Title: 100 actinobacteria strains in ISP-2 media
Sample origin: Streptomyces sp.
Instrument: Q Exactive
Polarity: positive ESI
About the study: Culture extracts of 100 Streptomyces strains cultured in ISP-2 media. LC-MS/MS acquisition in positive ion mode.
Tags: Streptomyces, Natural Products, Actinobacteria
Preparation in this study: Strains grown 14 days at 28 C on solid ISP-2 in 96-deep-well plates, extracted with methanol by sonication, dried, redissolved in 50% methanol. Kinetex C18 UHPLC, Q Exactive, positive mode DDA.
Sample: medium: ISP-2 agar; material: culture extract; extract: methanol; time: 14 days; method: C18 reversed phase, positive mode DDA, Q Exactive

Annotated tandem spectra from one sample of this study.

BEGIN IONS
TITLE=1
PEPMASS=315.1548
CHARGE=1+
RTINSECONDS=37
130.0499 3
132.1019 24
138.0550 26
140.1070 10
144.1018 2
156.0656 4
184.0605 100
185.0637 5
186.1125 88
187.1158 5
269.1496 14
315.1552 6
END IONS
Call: Ion C14H23N2O6+, likely [M+H]+ of C14H22N2O6; structure open.
Structure candidates for C14H22N2O6 [M+H]+, most likely first: CCC(C)C(NC(=O)CCN1C(=O)CCC1C(=O)O)C(=O)O (in silico) (11%); CC(C)CC(NC(=O)CCN1C(=O)CCC1C(=O)O)C(=O)O (in silico) (4%); not listed (85%)
Annotated peaks: 132.1019 C6H14NO2+ loss of C8H9NO4; 138.0550 C7H8NO2+ loss of C7H15NO4; 140.1070 C8H14NO+ loss of C6H9NO5; 156.0656 C7H10NO3+ loss of C7H13NO3; 184.0605 C8H10NO4+ loss of C6H13NO2; 186.1125 C9H16NO3+ loss of C5H7NO3; 269.1496 C13H21N2O4+ loss of CH2O2; 315.1552 C14H23N2O6+ (precursor)

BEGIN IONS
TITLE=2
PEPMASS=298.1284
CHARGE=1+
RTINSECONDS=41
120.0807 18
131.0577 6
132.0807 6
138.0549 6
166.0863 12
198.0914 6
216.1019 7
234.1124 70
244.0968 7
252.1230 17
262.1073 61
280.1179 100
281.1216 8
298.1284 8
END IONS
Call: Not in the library, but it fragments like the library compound (O=CC(NC(Cc1ccccc1)C(=O)O)C(O)C(O)C(O)CO) offset by -30.0106 = -CH2O. Ion C14H20NO6+, neutral C14H19NO6. The link is tentative.
Annotated peaks: 120.0807 C8H10N+ loss of C6H10O6; 132.0807 C9H10N+ loss of C5H10O6; 166.0863 C9H12NO2+ loss of C5H8O4; 198.0914 C13H12NO+ loss of CH8O5; 216.1019 C13H14NO2+ loss of CH6O4; 234.1124 C13H16NO3+ loss of CH2O2 + H2O; 244.0968 C14H14NO3+ loss of 3 H2O; 252.1230 C13H18NO4+ loss of CH2O2; 262.1073 C14H16NO4+ loss of 2 H2O; 280.1179 C14H18NO5+ loss of H2O; 298.1284 C14H20NO6+ (precursor)

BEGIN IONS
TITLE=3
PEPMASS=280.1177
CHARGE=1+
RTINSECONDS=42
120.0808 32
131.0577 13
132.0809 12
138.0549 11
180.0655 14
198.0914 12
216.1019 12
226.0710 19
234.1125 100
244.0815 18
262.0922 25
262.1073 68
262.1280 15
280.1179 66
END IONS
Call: Ion formula C14H18NO5+; adduct and structure open. Co-elutes with 2, which gives this ion as a fragment: possibly formed in the source.
Annotated peaks: 120.0808 C8H10N+ loss of C6H8O5; 132.0809 C9H10N+ loss of C5H8O5; 138.0549 C7H8NO2+ loss of C7H10O3; 180.0655 C9H10NO3+ loss of C5H8O2; 198.0914 C13H12NO+ loss of CH6O4; 216.1019 C13H14NO2+ loss of CH2O2 + H2O; 226.0710 C10H12NO5+ loss of C4H6; 234.1125 C13H16NO3+ loss of CH2O2; 262.1073 C14H16NO4+ loss of H2O; 280.1179 C14H18NO5+ (precursor)

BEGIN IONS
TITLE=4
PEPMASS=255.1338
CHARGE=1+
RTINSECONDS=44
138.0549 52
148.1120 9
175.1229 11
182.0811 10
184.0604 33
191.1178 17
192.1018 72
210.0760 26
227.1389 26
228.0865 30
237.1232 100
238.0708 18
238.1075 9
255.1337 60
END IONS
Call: Ion formula C12H19N2O4+; adduct and structure open.
Annotated peaks: 138.0549 C7H8NO2+ loss of C5H11NO2; 148.1120 C10H14N+ loss of C2H5NO4; 175.1229 C11H15N2+ loss of CH4O4; 182.0811 C9H12NO3+ loss of C3H7NO; 184.0604 C8H10NO4+ loss of C4H9N; 191.1178 C11H15N2O+ loss of CH2O2 + H2O; 192.1018 C11H14NO2+ loss of CH5NO2; 210.0760 C10H12NO4+ loss of C2H7N; 227.1389 C11H19N2O3+ loss of CO; 237.1232 C12H17N2O3+ loss of H2O; 238.1075 C12H16NO4+ loss of NH3; 255.1337 C12H19N2O4+ (precursor)

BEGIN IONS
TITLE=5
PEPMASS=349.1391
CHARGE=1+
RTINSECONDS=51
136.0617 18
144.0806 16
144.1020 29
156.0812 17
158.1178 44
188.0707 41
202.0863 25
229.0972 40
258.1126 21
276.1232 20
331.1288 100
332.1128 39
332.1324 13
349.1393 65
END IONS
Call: Ion formula C17H21N2O6+; adduct and structure open.
Annotated peaks: 144.0806 C10H10N+; 144.1020 C7H14NO2+; 156.0812 C11H10N+ loss of C6H11NO6; 158.1178 C8H16NO2+ loss of C9H5NO4; 188.0707 C11H10NO2+ loss of C6H11NO4; 202.0863 C12H12NO2+ loss of C5H9NO4; 229.0972 C13H13N2O2+ loss of C4H8O4; 258.1126 C15H16NO3+ loss of C2H5NO3; 276.1232 C15H18NO4+ loss of C2H3NO2; 331.1288 C17H19N2O5+ loss of H2O; 332.1128 C17H18NO6+ loss of NH3; 349.1393 C17H21N2O6+ (precursor)

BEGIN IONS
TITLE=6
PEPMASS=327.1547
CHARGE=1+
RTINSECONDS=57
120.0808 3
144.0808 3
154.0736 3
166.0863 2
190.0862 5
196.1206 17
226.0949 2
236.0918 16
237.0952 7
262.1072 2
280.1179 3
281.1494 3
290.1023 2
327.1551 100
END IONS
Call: Ion formula C15H23N2O6+; adduct and structure open.
Annotated peaks: 120.0808 C8H10N+; 144.0808 C10H10N+ loss of C5H13NO6; 154.0736 C7H10N2O2+•; 166.0863 C9H12NO2+ loss of C6H11NO4; 190.0862 C11H12NO2+ loss of C4H11NO4; 196.1206 C10H16N2O2+•; 226.0949 C10H14N2O4+•; 236.0918 C12H14NO4+ loss of C3H9NO2; 262.1072 C14H16NO4+ loss of CH7NO2; 280.1179 C14H18NO5+ loss of CH5NO; 281.1494 C14H21N2O4+ loss of CH2O2; 327.1551 C15H23N2O6+ (precursor)

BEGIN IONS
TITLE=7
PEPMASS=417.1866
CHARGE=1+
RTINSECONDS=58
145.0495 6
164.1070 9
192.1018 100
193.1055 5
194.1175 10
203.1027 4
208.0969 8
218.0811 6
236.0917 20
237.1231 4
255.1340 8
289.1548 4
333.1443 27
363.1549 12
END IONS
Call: Ion C18H29N2O9+, likely [M+H]+ of C18H28N2O9; structure open.
Annotated peaks: 145.0495 C6H9O4+; 164.1070 C10H14NO+; 192.1018 C11H14NO2+; 194.1175 C11H16NO2+; 208.0969 C11H14NO3+; 218.0811 C12H12NO3+ loss of C6H17NO6; 236.0917 C12H14NO4+ loss of C6H15NO5; 237.1231 C12H17N2O3+ loss of C6H12O6; 255.1340 C12H19N2O4+ loss of C6H10O5; 289.1548 C16H21N2O3+ loss of C2H8O6; 333.1443 C17H21N2O5+ loss of CH8O4; 363.1549 C18H23N2O6+ loss of 3 H2O

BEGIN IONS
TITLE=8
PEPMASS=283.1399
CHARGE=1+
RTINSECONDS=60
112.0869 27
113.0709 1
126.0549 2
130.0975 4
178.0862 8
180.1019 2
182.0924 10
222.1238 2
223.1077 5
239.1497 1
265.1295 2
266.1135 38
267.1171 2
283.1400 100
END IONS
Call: Ion C12H19N4O4+, likely [M+H]+ of C12H18N4O4; structure open.
Annotated peaks: 112.0869 C5H10N3+ loss of C7H9NO4; 126.0549 C6H8NO2+ loss of C6H11N3O2; 130.0975 C5H12N3O+ loss of C7H7NO3; 178.0862 C10H12NO2+ loss of C2H7N3O2; 180.1019 C10H14NO2+ loss of C2H5N3O2; 182.0924 C8H12N3O2+ loss of C4H7NO2; 222.1238 C11H16N3O2+ loss of CH3NO2; 223.1077 C11H15N2O3+ loss of CH4N2O; 265.1295 C12H17N4O3+ loss of H2O; 266.1135 C12H16N3O4+ loss of NH3; 283.1400 C12H19N4O4+ (precursor)

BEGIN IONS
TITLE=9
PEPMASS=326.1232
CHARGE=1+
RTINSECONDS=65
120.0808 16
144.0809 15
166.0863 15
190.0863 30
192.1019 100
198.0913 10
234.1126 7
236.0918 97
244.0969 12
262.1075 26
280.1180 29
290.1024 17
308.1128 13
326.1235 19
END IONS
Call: Ion C15H20NO7+, likely [M+H]+ of C15H19NO7; structure open. Class: Carboxylic acids and derivatives.
Annotated peaks: 120.0808 C8H10N+; 144.0809 C10H10N+ loss of C5H10O7; 166.0863 C9H12NO2+ loss of C6H8O5; 190.0863 C11H12NO2+ loss of C4H8O5; 192.1019 C11H14NO2+ loss of C4H6O5; 198.0913 C13H12NO+ loss of C2H8O6; 234.1126 C13H16NO3+ loss of C2H4O4; 236.0918 C12H14NO4+ loss of C3H6O3; 244.0969 C14H14NO3+ loss of CH6O4; 262.1075 C14H16NO4+ loss of CH2O2 + H2O; 280.1180 C14H18NO5+ loss of CH2O2; 290.1024 C15H16NO5+ loss of 2 H2O; 308.1128 C15H18NO6+ loss of H2O; 326.1235 C15H20NO7+ (precursor)

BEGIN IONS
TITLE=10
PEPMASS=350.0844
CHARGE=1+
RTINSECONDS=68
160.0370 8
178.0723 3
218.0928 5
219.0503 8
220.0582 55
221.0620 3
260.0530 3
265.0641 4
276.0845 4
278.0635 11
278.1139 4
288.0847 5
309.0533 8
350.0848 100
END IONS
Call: Ion C14H17NNaO8+, likely [M+Na]+ of C14H17NO8; structure open.
Annotated peaks: 160.0370 C7H7NNaO2+ loss of C7H10O6; 219.0503 C8H11O7+ loss of C6H6NNaO; 220.0582 C9H11NNaO4+ loss of C5H6O4; 260.0530 C11H11NNaO5+ loss of C3H6O3; 276.0845 C12H15NNaO5+ loss of C2H2O3; 278.0635 C11H13NNaO6+ loss of C3H4O2; 288.0847 C13H15NNaO5+ loss of CH2O3; 350.0848 C14H17NNaO8+ (precursor)

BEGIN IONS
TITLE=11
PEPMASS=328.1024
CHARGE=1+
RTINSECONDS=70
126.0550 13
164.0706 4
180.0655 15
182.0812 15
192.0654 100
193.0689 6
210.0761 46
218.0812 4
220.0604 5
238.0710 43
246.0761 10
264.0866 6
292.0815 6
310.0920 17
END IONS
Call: Ion C14H18NO8+, likely [M+H]+ of C14H17NO8; structure open.
Annotated peaks: 126.0550 C6H8NO2+; 164.0706 C9H10NO2+ loss of C5H8O6; 180.0655 C9H10NO3+ loss of C5H8O5; 182.0812 C9H12NO3+ loss of C5H6O5; 192.0654 C10H10NO3+ loss of C4H8O5; 210.0761 C10H12NO4+ loss of C4H6O4; 218.0812 C12H12NO3+ loss of C2H6O5; 220.0604 C11H10NO4+ loss of C3H8O4; 238.0710 C11H12NO5+ loss of C3H6O3; 246.0761 C13H12NO4+ loss of CH6O4; 264.0866 C13H14NO5+ loss of CH2O2 + H2O; 292.0815 C14H14NO6+ loss of 2 H2O; 310.0920 C14H16NO7+ loss of H2O

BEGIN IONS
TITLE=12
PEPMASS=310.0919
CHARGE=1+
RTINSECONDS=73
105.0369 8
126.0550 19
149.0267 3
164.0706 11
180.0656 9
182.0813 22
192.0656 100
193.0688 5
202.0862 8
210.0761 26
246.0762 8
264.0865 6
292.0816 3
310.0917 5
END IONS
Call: Ion formula C14H16NO7+; adduct and structure open. Possibly an in-source product of 11.
Annotated peaks: 126.0550 C6H8NO2+ loss of C8H8O5; 164.0706 C9H10NO2+ loss of C5H6O5; 180.0656 C9H10NO3+ loss of C5H6O4; 182.0813 C9H12NO3+ loss of C5H4O4; 192.0656 C10H10NO3+ loss of C4H6O4; 202.0862 C12H12NO2+ loss of C2H4O5; 210.0761 C10H12NO4+ loss of C4H4O3; 246.0762 C13H12NO4+ loss of CH2O2 + H2O; 264.0865 C13H14NO5+ loss of CH2O2; 310.0917 C14H16NO7+ (precursor)

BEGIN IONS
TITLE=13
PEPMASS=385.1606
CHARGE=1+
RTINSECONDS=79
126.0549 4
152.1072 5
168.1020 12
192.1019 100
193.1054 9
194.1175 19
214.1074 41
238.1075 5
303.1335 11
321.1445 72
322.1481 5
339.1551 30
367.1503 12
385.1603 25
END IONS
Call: Ion C17H25N2O8+, likely [M+H]+ of C17H24N2O8; structure open. Class: Carboxylic acids and derivatives.
Annotated peaks: 152.1072 C9H14NO+; 168.1020 C9H14NO2+; 192.1019 C11H14NO2+ loss of C6H11NO6; 194.1175 C11H16NO2+ loss of C6H9NO6; 214.1074 C10H16NO4+ loss of C7H9NO4; 238.1075 C12H16NO4+ loss of C5H9NO4; 303.1335 C16H19N2O4+ loss of CH6O4; 321.1445 C16H21N2O5+ loss of CH2O2 + H2O; 339.1551 C16H23N2O6+ loss of CH2O2; 367.1503 C17H23N2O7+ loss of H2O; 385.1603 C17H25N2O8+ (precursor)

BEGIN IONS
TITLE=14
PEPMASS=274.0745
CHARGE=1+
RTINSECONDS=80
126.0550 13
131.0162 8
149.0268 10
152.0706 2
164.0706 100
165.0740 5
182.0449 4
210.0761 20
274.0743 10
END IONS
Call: Ion C11H16NO5S+, likely [M+H]+ of C11H15NO5S; structure open.
Annotated peaks: 126.0550 C6H8NO2+ loss of C5H8O3S; 131.0162 C5H7O2S+ loss of C6H9NO3; 149.0268 C5H9O3S+ loss of C6H7NO2; 164.0706 C9H10NO2+ loss of C2H6O3S; 182.0449 C8H8NO4+ loss of C3H8OS; 210.0761 C10H12NO4+ loss of CH4OS; 274.0743 C11H16NO5S+ (precursor)

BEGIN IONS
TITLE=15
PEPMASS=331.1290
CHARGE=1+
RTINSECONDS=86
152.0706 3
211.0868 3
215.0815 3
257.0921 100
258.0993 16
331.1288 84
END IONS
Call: Best ion formula, uncertain: C17H19N2O5+.
Annotated peaks: 257.0921 C14H13N2O3+ loss of C3H6O2; 258.0993 C14H14N2O3+•; 331.1288 C17H19N2O5+ (precursor)

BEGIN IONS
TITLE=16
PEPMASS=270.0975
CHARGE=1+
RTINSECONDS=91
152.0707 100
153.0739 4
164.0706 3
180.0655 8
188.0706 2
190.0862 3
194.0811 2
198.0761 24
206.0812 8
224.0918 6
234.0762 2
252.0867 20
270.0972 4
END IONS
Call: Ion C12H16NO6+, likely [M+H]+ of C12H15NO6; structure open.
Annotated peaks: 152.0707 C8H10NO2+ loss of C4H6O4; 180.0655 C9H10NO3+ loss of C3H6O3; 198.0761 C9H12NO4+ loss of C3H4O2; 206.0812 C11H12NO3+ loss of CH2O2 + H2O; 224.0918 C11H14NO4+ loss of CH2O2; 252.0867 C12H14NO5+ loss of H2O; 270.0972 C12H16NO6+ (precursor)

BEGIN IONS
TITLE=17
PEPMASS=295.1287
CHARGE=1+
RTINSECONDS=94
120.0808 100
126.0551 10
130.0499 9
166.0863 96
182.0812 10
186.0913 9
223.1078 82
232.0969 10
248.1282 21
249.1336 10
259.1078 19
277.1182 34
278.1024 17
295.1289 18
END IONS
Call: Ion C14H19N2O5+, likely [M+H]+ of C14H18N2O5; structure open.
Annotated peaks: 120.0808 C8H10N+ loss of C6H9NO5; 126.0551 C6H8NO2+ loss of C8H11NO3; 130.0499 C5H8NO3+ loss of C9H11NO2; 166.0863 C9H12NO2+ loss of C5H7NO3; 182.0812 C9H12NO3+ loss of C5H7NO2; 186.0913 C12H12NO+ loss of C2H7NO4; 223.1078 C11H15N2O3+ loss of C3H4O2; 232.0969 C13H14NO3+ loss of CH5NO2; 259.1078 C14H15N2O3+ loss of 2 H2O; 277.1182 C14H17N2O4+ loss of H2O; 278.1024 C14H16NO5+ loss of NH3; 295.1289 C14H19N2O5+ (precursor)

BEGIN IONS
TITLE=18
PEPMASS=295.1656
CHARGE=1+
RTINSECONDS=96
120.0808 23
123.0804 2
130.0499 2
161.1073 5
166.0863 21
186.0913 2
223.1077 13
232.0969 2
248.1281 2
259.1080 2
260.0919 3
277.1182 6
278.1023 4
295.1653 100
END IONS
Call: Ion formula C15H23N2O4+; adduct and structure open. Class: Carboxylic acids and derivatives.
Annotated peaks: 120.0808 C8H10N+ loss of C7H13NO4; 123.0804 C8H11O+ loss of C7H12N2O3; 130.0499 C5H8NO3+ loss of C10H15NO; 161.1073 C10H13N2+ loss of C5H10O4; 166.0863 C9H12NO2+ loss of C6H11NO2; 186.0913 C12H12NO+ loss of C3H11NO3; 223.1077 C11H15N2O3+ loss of C4H8O; 232.0969 C13H14NO3+ loss of C2H9NO; 248.1281 C14H18NO3+ loss of CH5NO; 295.1653 C15H23N2O4+ (precursor)

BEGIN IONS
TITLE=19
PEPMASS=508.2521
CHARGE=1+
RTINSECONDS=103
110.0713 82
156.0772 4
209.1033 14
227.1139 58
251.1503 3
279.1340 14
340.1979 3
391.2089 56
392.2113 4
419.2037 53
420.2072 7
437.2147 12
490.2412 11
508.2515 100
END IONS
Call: Ion C22H34N7O7+, likely [M+H]+ of C22H33N7O7; structure open.
Annotated peaks: 110.0713 C5H8N3+; 156.0772 C6H10N3O2+; 209.1033 C9H13N4O2+; 227.1139 C9H15N4O3+; 391.2089 C18H27N6O4+ loss of C4H7NO3; 419.2037 C19H27N6O5+ loss of C3H7NO2; 437.2147 C19H29N6O6+ loss of C3H5NO; 490.2412 C22H32N7O6+ loss of H2O; 508.2515 C22H34N7O7+ (precursor)

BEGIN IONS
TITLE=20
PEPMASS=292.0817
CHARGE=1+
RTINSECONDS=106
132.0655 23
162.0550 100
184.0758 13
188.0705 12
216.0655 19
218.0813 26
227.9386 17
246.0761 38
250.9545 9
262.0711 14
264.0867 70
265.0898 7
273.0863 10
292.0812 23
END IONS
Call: Ion formula C14H14NO6+; adduct and structure open.
Annotated peaks: 162.0550 C9H8NO2+ loss of C5H6O4; 184.0758 C12H10NO+ loss of C2H4O5; 188.0705 C11H10NO2+ loss of C3H4O4; 216.0655 C12H10NO3+ loss of C2H4O3; 218.0813 C12H12NO3+ loss of C2H2O3; 246.0761 C13H12NO4+ loss of CH2O2; 262.0711 C13H12NO5+ loss of CH2O; 264.0867 C13H14NO5+ loss of CO; 292.0812 C14H14NO6+ (precursor)

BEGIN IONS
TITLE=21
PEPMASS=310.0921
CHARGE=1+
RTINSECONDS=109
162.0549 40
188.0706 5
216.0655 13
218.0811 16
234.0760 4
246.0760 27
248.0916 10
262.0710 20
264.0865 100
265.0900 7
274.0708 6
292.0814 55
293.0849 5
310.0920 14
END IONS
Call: Ion C14H16NO7+, likely [M+H]+ of C14H15NO7; structure open.
Annotated peaks: 162.0549 C9H8NO2+ loss of C5H8O5; 188.0706 C11H10NO2+ loss of C3H6O5; 216.0655 C12H10NO3+ loss of C2H6O4; 218.0811 C12H12NO3+ loss of C2H4O4; 234.0760 C12H12NO4+ loss of C2H4O3; 246.0760 C13H12NO4+ loss of CH2O2 + H2O; 248.0916 C13H14NO4+ loss of CH2O3; 262.0710 C13H12NO5+ loss of CH4O2; 264.0865 C13H14NO5+ loss of CH2O2; 274.0708 C14H12NO5+ loss of 2 H2O; 292.0814 C14H14NO6+ loss of H2O; 310.0920 C14H16NO7+ (precursor)

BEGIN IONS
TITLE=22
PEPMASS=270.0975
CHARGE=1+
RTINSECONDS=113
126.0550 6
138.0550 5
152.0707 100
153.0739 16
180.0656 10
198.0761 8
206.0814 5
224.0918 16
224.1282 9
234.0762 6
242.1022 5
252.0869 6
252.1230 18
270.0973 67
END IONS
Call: Ion C12H16NO6+, likely [M+H]+ of C12H15NO6; structure open.
Annotated peaks: 126.0550 C6H8NO2+ loss of C6H8O4; 138.0550 C7H8NO2+ loss of C5H8O4; 152.0707 C8H10NO2+ loss of C4H6O4; 180.0656 C9H10NO3+ loss of C3H6O3; 198.0761 C9H12NO4+ loss of C3H4O2; 206.0814 C11H12NO3+ loss of CH2O2 + H2O; 224.0918 C11H14NO4+ loss of CH2O2; 234.0762 C12H12NO4+ loss of 2 H2O; 242.1022 C11H16NO5+ loss of CO; 252.0869 C12H14NO5+ loss of H2O; 270.0973 C12H16NO6+ (precursor)

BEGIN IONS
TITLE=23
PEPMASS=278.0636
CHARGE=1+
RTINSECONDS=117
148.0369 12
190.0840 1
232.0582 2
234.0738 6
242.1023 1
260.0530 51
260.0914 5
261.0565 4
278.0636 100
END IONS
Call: Ion C11H13NNaO6+, likely [M+Na]+ of C11H13NO6; structure open.
Annotated peaks: 148.0369 C6H7NNaO2+ loss of C5H6O4; 232.0582 C10H11NNaO4+ loss of CH2O2; 234.0738 C10H13NNaO4+ loss of CO2; 260.0530 C11H11NNaO5+ loss of H2O; 278.0636 C11H13NNaO6+ (precursor)

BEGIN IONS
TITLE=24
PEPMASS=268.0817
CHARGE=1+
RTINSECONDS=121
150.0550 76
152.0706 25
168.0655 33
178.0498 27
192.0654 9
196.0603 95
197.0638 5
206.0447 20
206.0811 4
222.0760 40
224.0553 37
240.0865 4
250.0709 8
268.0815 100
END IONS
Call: Ion C12H14NO6+, likely [M+H]+ of C12H13NO6; structure open.
Annotated peaks: 150.0550 C8H8NO2+ loss of C4H6O4; 152.0706 C8H10NO2+ loss of C4H4O4; 168.0655 C8H10NO3+ loss of C4H4O3; 178.0498 C9H8NO3+ loss of C3H6O3; 192.0654 C10H10NO3+ loss of C2H4O3; 196.0603 C9H10NO4+ loss of C3H4O2; 206.0447 C10H8NO4+ loss of C2H6O2; 206.0811 C11H12NO3+ loss of CH2O3; 222.0760 C11H12NO4+ loss of CH2O2; 224.0553 C10H10NO5+ loss of C2H4O; 240.0865 C11H14NO5+ loss of CO; 250.0709 C12H12NO5+ loss of H2O; 268.0815 C12H14NO6+ (precursor)

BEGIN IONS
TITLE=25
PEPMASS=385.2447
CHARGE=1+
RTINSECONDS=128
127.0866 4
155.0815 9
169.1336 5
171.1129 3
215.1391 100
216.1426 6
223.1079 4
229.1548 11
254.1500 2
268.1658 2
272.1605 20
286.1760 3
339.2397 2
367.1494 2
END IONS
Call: Ion C18H33N4O5+, likely [M+H]+ of C18H32N4O5; structure open.
Structure candidates for C18H32N4O5 [M+H]+, most likely first: CCC(C)C(N)C(=O)NCC(=O)N1CCCC1C(=O)NC(C(=O)O)C(C)C (in silico) (11%); CC(C)CC(N)C(=O)NCC(=O)N1CCCC1C(=O)NC(C(=O)O)C(C)C (in silico) (11%); not listed (78%)
Annotated peaks: 127.0866 C6H11N2O+; 155.0815 C7H11N2O2+; 169.1336 C9H17N2O+; 215.1391 C10H19N2O3+ loss of C8H14N2O2; 223.1079 C11H15N2O3+ loss of C7H18N2O2; 229.1548 C11H21N2O3+ loss of C7H12N2O2; 272.1605 C12H22N3O4+ loss of C6H11NO

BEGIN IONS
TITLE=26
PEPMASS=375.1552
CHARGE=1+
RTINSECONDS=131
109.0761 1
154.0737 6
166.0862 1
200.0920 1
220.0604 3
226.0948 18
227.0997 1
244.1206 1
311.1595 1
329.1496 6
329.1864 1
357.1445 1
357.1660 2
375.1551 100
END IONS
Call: Best ion formula, uncertain: C19H23N2O6+.
Annotated peaks: 109.0761 C6H9N2+; 154.0737 C7H10N2O2+•; 166.0862 C9H12NO2+; 200.0920 C9H14NO4+ loss of C10H9NO2; 220.0604 C11H10NO4+ loss of C8H13NO2; 226.0948 C10H14N2O4+•; 329.1496 C18H21N2O4+ loss of CH2O2; 357.1445 C19H21N2O5+ loss of H2O; 375.1551 C19H23N2O6+ (precursor)

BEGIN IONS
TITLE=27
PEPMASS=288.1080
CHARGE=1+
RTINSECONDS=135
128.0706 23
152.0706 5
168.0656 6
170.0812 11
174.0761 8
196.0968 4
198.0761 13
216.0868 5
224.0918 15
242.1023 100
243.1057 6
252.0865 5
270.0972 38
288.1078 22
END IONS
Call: Ion C12H18NO7+, likely [M+H]+ of C12H17NO7; structure open.
Annotated peaks: 128.0706 C6H10NO2+ loss of C6H8O5; 152.0706 C8H10NO2+ loss of C4H8O5; 168.0656 C8H10NO3+ loss of C4H8O4; 170.0812 C8H12NO3+ loss of C4H6O4; 174.0761 C7H12NO4+ loss of C5H6O3; 196.0968 C10H14NO3+ loss of C2H4O4; 198.0761 C9H12NO4+ loss of C3H6O3; 216.0868 C9H14NO5+ loss of C3H4O2; 224.0918 C11H14NO4+ loss of CH2O2 + H2O; 242.1023 C11H16NO5+ loss of CH2O2; 252.0865 C12H14NO5+ loss of 2 H2O; 270.0972 C12H16NO6+ loss of H2O; 288.1078 C12H18NO7+ (precursor)

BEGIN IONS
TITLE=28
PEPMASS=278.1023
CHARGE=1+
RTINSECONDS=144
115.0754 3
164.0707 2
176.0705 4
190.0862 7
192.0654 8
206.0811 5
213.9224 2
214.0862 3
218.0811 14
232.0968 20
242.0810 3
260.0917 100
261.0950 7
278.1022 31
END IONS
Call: Ion C14H16NO5+, likely [M+H]+ of C14H15NO5; structure open.
Annotated peaks: 176.0705 C10H10NO2+ loss of C4H6O3; 190.0862 C11H12NO2+ loss of C3H4O3; 192.0654 C10H10NO3+ loss of C4H6O2; 206.0811 C11H12NO3+ loss of C3H4O2; 218.0811 C12H12NO3+ loss of C2H4O2; 232.0968 C13H14NO3+ loss of CH2O2; 260.0917 C14H14NO4+ loss of H2O; 278.1022 C14H16NO5+ (precursor)

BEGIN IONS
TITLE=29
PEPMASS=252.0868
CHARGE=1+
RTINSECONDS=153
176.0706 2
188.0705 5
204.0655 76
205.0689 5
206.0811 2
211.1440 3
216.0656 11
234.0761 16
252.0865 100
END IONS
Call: Ion C12H14NO5+, likely [M+H]+ of C12H13NO5; structure open.
Annotated peaks: 188.0705 C11H10NO2+ loss of CH2O2 + H2O; 204.0655 C11H10NO3+ loss of CH4O2; 216.0656 C12H10NO3+ loss of 2 H2O; 234.0761 C12H12NO4+ loss of H2O; 252.0865 C12H14NO5+ (precursor)

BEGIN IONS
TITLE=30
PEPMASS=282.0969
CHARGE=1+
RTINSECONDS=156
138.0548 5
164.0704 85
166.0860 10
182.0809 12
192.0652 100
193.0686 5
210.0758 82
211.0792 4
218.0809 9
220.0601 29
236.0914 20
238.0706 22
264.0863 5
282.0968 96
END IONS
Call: Ion C13H16NO6+, likely [M+H]+ of C13H15NO6; structure open.
Annotated peaks: 138.0548 C7H8NO2+ loss of C6H8O4; 164.0704 C9H10NO2+ loss of C4H6O4; 166.0860 C9H12NO2+ loss of C4H4O4; 182.0809 C9H12NO3+ loss of C4H4O3; 192.0652 C10H10NO3+ loss of C3H6O3; 210.0758 C10H12NO4+ loss of C3H4O2; 218.0809 C12H12NO3+ loss of CH2O2 + H2O; 220.0601 C11H10NO4+ loss of C2H6O2; 236.0914 C12H14NO4+ loss of CH2O2; 238.0706 C11H12NO5+ loss of C2H4O; 264.0863 C13H14NO5+ loss of H2O; 282.0968 C13H16NO6+ (precursor)
